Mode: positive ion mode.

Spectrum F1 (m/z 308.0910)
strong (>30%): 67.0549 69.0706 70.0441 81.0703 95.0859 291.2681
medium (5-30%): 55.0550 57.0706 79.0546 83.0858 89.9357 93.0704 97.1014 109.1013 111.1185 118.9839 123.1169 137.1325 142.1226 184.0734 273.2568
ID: Level 4: C18H14NO4+. tR 506 s.
Peaks:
  79.0546 C6H7+
  67.0549 C5H7+
  55.0550 C4H7+

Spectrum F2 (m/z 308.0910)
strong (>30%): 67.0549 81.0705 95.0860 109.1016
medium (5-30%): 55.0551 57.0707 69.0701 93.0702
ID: Precursor ion composition C18H14NO4+; no structure assigned. tR 498 s.
Peaks:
  67.0549 C5H7+
  55.0551 C4H7+

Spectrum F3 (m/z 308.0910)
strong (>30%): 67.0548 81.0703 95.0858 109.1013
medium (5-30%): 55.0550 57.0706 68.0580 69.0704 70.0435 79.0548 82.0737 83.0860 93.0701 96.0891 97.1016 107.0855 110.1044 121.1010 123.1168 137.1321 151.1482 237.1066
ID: The ion is best explained as C18H14NO4+. tR 492 s.
Peaks:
  79.0548 C6H7+
  67.0548 C5H7+
  55.0550 C4H7+

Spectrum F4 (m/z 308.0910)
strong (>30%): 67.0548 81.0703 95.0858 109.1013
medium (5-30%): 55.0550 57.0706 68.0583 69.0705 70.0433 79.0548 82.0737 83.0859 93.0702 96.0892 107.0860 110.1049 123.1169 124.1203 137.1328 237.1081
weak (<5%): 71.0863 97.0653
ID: The ion is best explained as C18H14NO4+. tR 494 s.
Peaks:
  79.0548 C6H7+
  67.0548 C5H7+
  55.0550 C4H7+

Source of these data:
Sample origin: Papio
Mass spectrometer: Q Exactive
Preparation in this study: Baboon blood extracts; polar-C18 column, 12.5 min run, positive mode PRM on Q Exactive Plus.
Material: blood
Method: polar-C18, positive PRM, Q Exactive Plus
Dataset: Massive UTEP BB Pos PRM 04192019
